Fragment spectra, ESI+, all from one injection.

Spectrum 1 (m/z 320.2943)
320.293,1000[C21H38NO+ (precursor)] 228.231,41[C14H30NO+] 212.236,27[C14H30N+] 183.173,19[C12H23O+] 136.111,120[C9H14N+] 111.116,14[C8H15+] 97.101,17[C7H13+] 91.054,33[C7H7+] 83.085,8[C6H11+] 69.069,6[C5H9+]
ID: Composition C21H38NO+; not identified further. Eluted at 7.5 min.

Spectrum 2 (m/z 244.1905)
227.163,40[C13H23O3+] 226.252,46 226.179,1000[C13H24NO2+] 208.168,43[C13H22NO+] 198.184,84[C12H24NO+] 181.158,64[C12H21O+] 180.174,161[C12H22N+] 173.132,26 163.147,100[C12H19+] 81.069,20
ID: Ion C13H26NO3+, likely [M+H]+ of C13H25NO3; structure open. Eluted at 6.4 min.
Structure candidates for C13H25NO3 [M+H]+, most likely first: 21% 13-amino-13-oxotridecanoic acid, NC(=O)CCCCCCCCCCCC(=O)O (in silico) | 79% other

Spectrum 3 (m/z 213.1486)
213.147,337[C12H21O3+ (precursor)] 195.137,1000[C12H19O2+] 185.132,174 185.095,189 171.116,188 157.101,179 149.131,97[C11H17+] 139.075,129[C8H11O2+] 127.075,526[C7H11O2+] 57.070,110[C4H9+]
ID: Ion C12H21O3+, likely [M+H]+ of C12H20O3; structure open. Eluted at 7.6 min.

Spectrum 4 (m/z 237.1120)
219.174,129 219.101,78[C13H15O3+] 209.116,1000[C12H17O3+] 191.106,143[C12H15O2+] 181.049,256[C9H9O4+] 179.142,91 177.163,75 177.127,58 153.054,177[C8H9O3+] 111.043,91[C6H7O2+]
ID: Composition C13H17O4+; not identified further. Eluted at 8.1 min.

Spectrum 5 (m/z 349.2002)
349.197,1000[C20H29O5+ (precursor)] 331.188,214[C20H27O4+] 331.152,67 313.177,87[C20H25O3+] 293.138,73[C16H21O5+] 289.178,66[C18H25O3+] 275.126,116[C16H19O4+] 207.137,275[C13H19O2+] 189.127,96[C13H17O+] 151.075,273[C9H11O2+]
ID: Composition C20H29O5+; not identified further. Eluted at 6.5 min.

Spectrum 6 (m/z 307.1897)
307.190,1000[C18H27O4+ (precursor)] 289.178,293[C18H25O3+] 271.168,53[C18H23O2+] 261.145,59 251.126,261[C14H19O4+] 233.116,93[C14H17O3+] 209.152,81[C13H21O2+] 191.142,107[C13H19O+] 151.075,58[C9H11O2+] 99.043,406[C5H7O2+]
ID: Composition C18H27O4+; not identified further. Eluted at 6.6 min.

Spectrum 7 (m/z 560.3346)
560.333,1000[C28H51NO8P+ (precursor)] 542.322,204[C28H49NO7P+] 524.311,63[C28H47NO6P+] 506.296,10 486.296,161[C25H45NO6P+] 468.286,33[C25H43NO5P+] 456.202,12 450.272,12 420.228,7 156.101,57[C8H14NO2+]
ID: Ion C28H51NO8P+; neutral C28H50NO8P, RDBE 5; structure open. Eluted at 6.7 min.

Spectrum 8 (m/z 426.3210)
426.320,1000[C24H44NO5+ (precursor)] 408.309,207[C24H42NO4+] 390.299,62[C24H40NO3+] 372.287,50[C24H38NO2+] 366.299,171[C22H40NO3+] 366.151,167 348.288,104[C22H38NO2+] 254.210,56[C15H28NO2+] 170.117,54[C9H16NO2+] 137.096,123[C9H13O+]
ID: Composition C24H44NO5+; not identified further. Eluted at 6.8 min.

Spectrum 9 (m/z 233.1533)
233.152,1000[C15H21O2+ (precursor)] 215.142,20[C15H19O+] 215.105,13 191.106,11[C12H15O2+] 187.147,15[C14H19+] 187.111,13[C13H15O+] 173.132,18[C13H17+] 173.095,11[C12H13O+] 159.079,10[C11H11O+] 149.095,12[C10H13O+]
ID: Composition C15H21O2+; not identified further. Eluted at 7.4 min.

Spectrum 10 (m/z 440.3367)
440.336,1000[C25H46NO5+ (precursor)] 422.325,163[C25H44NO4+] 404.315,41[C25H42NO3+] 378.335,58[C24H44NO2+] 367.302,29 366.299,233[C22H40NO3+] 348.288,138[C22H38NO2+] 330.278,56[C22H36NO+] 184.133,38[C10H18NO2+] 137.096,84[C9H13O+]
ID: Composition C25H46NO5+; not identified further. Eluted at 7.0 min.

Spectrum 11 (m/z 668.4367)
668.435,1000[C36H62NO10+ (precursor)] 650.423,436[C36H60NO9+] 298.200,932[C16H28NO4+] 280.190,278[C16H26NO3+] 211.168,179[C13H23O2+] 211.132,208[C12H19O3+] 175.147,230[C13H19+] 155.106,317[C9H15O2+] 121.101,247[C9H13+] 88.039,500[C3H6NO2+]
ID: Composition C36H62NO10+; not identified further. Eluted at 7.2 min.

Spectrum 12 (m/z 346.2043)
346.203,324[C17H32NO4S+ (precursor)] 328.193,234[C17H30NO3S+] 298.200,447[C16H28NO4+] 194.084,831[C7H16NO3S+] 176.073,1000[C7H14NO2S+] 159.047,55[C7H11O2S+] 158.063,197[C7H12NOS+] 135.116,40[C10H15+] 128.070,106[C6H10NO2+] 110.059,71[C6H8NO+]
ID: Ion formula probably C17H32NO4S+. Eluted at 7.1 min.

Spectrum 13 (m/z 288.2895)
288.289,1000[C17H38NO2+ (precursor)] 279.022,12 270.277,5[C17H36NO+] 270.152,6 116.070,10 106.086,55 88.075,7
ID: Composition C17H38NO2+; not identified further. Eluted at 7.6 min.

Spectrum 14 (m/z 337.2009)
337.200,1000[C19H29O5+ (precursor)] 319.190,44[C19H27O4+] 305.174,105[C18H25O4+] 249.111,24[C14H17O4+] 235.132,599[C14H19O3+] 207.137,69[C13H19O2+] 189.127,47[C13H17O+] 151.075,157[C9H11O2+] 129.054,41[C6H9O3+] 97.028,73[C5H5O2+]
ID: Composition C19H29O5+; not identified further. Eluted at 6.9 min.

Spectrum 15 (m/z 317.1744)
317.172,1000[C19H25O4+ (precursor)] 299.162,187[C19H23O3+] 299.126,61 281.152,45[C19H21O2+] 271.168,127[C18H23O2+] 257.152,111[C17H21O2+] 213.126,58[C15H17O+] 201.127,120[C14H17O+] 189.126,54[C13H17O+] 159.116,45[C12H15+]
ID: Ion C19H25O4+, likely [M+H]+ of C19H24O4; structure open. Eluted at 6.8 min.

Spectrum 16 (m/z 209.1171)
209.116,1000[C12H17O3+ (precursor)] 193.085,14[C11H13O3+] 191.106,81[C12H15O2+] 181.122,89[C11H17O2+] 163.111,29[C11H15O+] 153.054,114[C8H9O3+] 135.044,13[C8H7O2+] 125.059,34[C7H9O2+] 111.044,42[C6H7O2+] 109.028,12[C6H5O2+]
ID: Composition C12H17O3+; not identified further. Eluted at 8.1 min.

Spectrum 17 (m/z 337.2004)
337.199,1000[C19H29O5+ (precursor)] 319.189,55[C19H27O4+] 305.173,119[C18H25O4+] 235.132,774[C14H19O3+] 207.137,75[C13H19O2+] 191.142,37[C13H19O+] 189.127,52[C13H17O+] 151.075,167[C9H11O2+] 129.054,53[C6H9O3+] 97.028,113[C5H5O2+]
ID: Composition C19H29O5+; not identified further. Eluted at 6.5 min.

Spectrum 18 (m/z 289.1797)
289.179,1000[C18H25O3+ (precursor)] 271.168,664[C18H23O2+] 243.174,46[C17H23O+] 229.158,84[C16H21O+] 192.114,41 191.106,166[C12H15O2+] 189.127,70[C13H17O+] 177.090,59[C11H13O2+] 151.075,111[C9H11O2+] 149.059,263[C9H9O2+]
ID: Ion C18H25O3+, likely [M+H]+ of C18H24O3; structure open. Eluted at 7.9 min.

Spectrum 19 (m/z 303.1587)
303.159,1000[C18H23O4+ (precursor)] 285.148,143[C18H21O3+] 261.147,149[C16H21O3+] 257.153,52[C17H21O2+] 245.116,438[C15H17O3+] 243.137,183[C16H19O2+] 227.106,106[C15H15O2+] 219.101,58[C13H15O3+] 203.106,112[C13H15O2+] 201.090,87[C13H13O2+]
ID: Composition C18H23O4+; not identified further. Eluted at 7.7 min.

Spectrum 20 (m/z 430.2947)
430.294,836[C26H40NO4+ (precursor)] 126.091,134[C7H12NO+] 124.075,90[C7H10NO+] 121.101,91[C9H13+] 121.064,122[C8H9O+] 112.075,822[C6H10NO+] 109.064,177[C7H9O+] 107.085,88[C8H11+] 96.080,1000[C6H10N+] 95.049,151[C6H7O+]
ID: Composition C26H40NO4+; not identified further. Eluted at 7.0 min.

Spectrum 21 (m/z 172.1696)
172.169,1000[C10H22NO+ (precursor)] 157.098,16 148.976,10 144.088,16 139.015,8 126.092,6 116.107,8[C6H14NO+] 102.091,20[C5H12NO+] 88.075,32[C4H10NO+]
ID: Ion C10H22NO+, likely [M+H]+ of C10H21NO; structure open. Eluted at 7.9 min.
Structure candidates for C10H21NO [M+H]+, most likely first: 13% Decanamide, CCCCCCCCCC(N)=O | 87% other

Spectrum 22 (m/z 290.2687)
290.268,1000[C16H36NO3+ (precursor)] 281.038,20 272.257,16[C16H34NO2+] 272.170,22 266.015,19 261.043,26 244.171,12 242.247,133[C15H32NO+] 122.081,35[C4H12NO3+] 74.060,12[C3H8NO+]
ID: Composition C16H36NO3+; not identified further. Eluted at 7.5 min.

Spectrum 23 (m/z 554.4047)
554.403,1000[C31H56NO7+ (precursor)] 537.396,85 536.392,478[C31H54NO6+] 518.381,308[C31H52NO5+] 480.367,119[C28H50NO5+] 462.356,106[C28H48NO4+] 312.216,314[C17H30NO4+] 294.205,61[C17H28NO3+] 284.221,68[C16H30NO3+] 156.101,97[C8H14NO2+]
ID: Ion C31H56NO7+, likely [M+H]+ of C31H55NO7; structure open. Eluted at 7.3 min.

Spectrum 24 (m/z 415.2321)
227.127,287[C12H19O4+] 189.112,1000[C9H17O4+] 171.101,258[C9H15O3+] 153.090,103[C9H13O2+] 143.106,123[C8H15O2+] 135.080,82[C9H11O+] 125.096,975[C8H13O+] 107.085,119[C8H11+] 97.101,407[C7H13+] 83.085,89[C6H11+]
ID: Composition C21H35O8+; not identified further. Eluted at 6.9 min.

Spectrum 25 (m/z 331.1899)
331.189,1000[C20H27O4+ (precursor)] 313.179,307[C20H25O3+] 313.143,140 285.183,167[C19H25O2+] 285.149,174 271.168,103[C18H23O2+] 267.173,91[C19H23O+] 267.137,102[C18H19O2+] 257.153,88[C17H21O2+] 151.075,112[C9H11O2+]
ID: Composition C20H27O4+; not identified further. Eluted at 6.4 min.

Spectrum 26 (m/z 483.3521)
215.161,87 214.158,55 175.132,165[C9H19O3+] 161.095,55 117.091,952[C6H13O2+] 115.075,165[C6H11O2+] 101.095,60[C6H13O+] 99.080,55[C6H11O+] 59.049,1000[C3H7O+] 57.033,66[C3H5O+]
ID: [M+H]+ of C24H50O9. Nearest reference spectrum PPG (8), CC(COC(C)COC(C)COC(C)COC(C)CO)OCC(C)OCC(C)OCC(C)O; the fit is partial, so an isomer is as likely. Eluted at 7.2 min.

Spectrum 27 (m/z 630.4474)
630.446,1000[C36H60N3O6+ (precursor)] 612.435,635[C36H58N3O5+] 594.427,189 515.341,60 304.190,95[C18H26NO3+] 291.242,61[C18H31N2O+] 258.184,95[C17H24NO+] 168.138,58[C10H18NO+] 124.112,69[C8H14N+] 98.096,97[C6H12N+]
ID: Composition C36H60N3O6+; not identified further. Eluted at 7.5 min.

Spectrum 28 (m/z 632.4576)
191.127,359[C9H19O4+] 173.116,609[C9H17O3+] 133.085,1000[C6H13O3+] 117.090,510[C6H13O2+] 115.075,786[C6H11O2+] 99.080,207[C6H11O+] 75.043,436[C3H7O2+] 73.028,160[C3H5O2+] 59.049,354[C3H7O+] 57.033,176[C3H5O+]
ID: Ion C30H66NO12+, likely [M+NH4]+ of C30H62O12; structure open. Eluted at 7.1 min.

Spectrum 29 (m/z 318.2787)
318.276,1000[C21H36NO+ (precursor)] 256.263,25 226.216,104[C14H28NO+] 183.174,729[C12H23O+] 161.072,24 136.111,30[C9H14N+] 127.111,25 91.054,69[C7H7+]
ID: Composition C21H36NO+; not identified further. Likely class: Benzene and substituted derivatives. Eluted at 7.4 min.

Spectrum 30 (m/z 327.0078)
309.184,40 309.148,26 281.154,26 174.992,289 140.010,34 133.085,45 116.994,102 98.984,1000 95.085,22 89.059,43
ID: Composition C9H19Cl3O4P+; not identified further. Eluted at 8.2 min.
Structure candidates for C9H18Cl3O4P [M+H]+, most likely first: 28% Tris(1-chloro-2-propyl)phosphate, CC(CCl)OP(=O)(OC(C)CCl)OC(C)CCl | 5% bis(1-chloropropan-2-yl) 2-chloropropyl phosphate, CC(Cl)COP(=O)(OC(C)CCl)OC(C)CCl | 4% Tris(2-chloropropyl) phosphate, CC(Cl)COP(=O)(OCC(C)Cl)OCC(C)Cl | 63% other

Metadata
Source given for the study: environmental samples
Instrument: LTQ Orbitrap Elite
Preparation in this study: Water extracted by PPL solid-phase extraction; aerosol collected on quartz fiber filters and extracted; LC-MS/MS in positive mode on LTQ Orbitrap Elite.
Material: seawater or river water
Setting: surf zone
Extract: PPL solid-phase extraction
Latitude and longitude as deposited: 32.54 N, 117.13 W
Site: Border Field
Method: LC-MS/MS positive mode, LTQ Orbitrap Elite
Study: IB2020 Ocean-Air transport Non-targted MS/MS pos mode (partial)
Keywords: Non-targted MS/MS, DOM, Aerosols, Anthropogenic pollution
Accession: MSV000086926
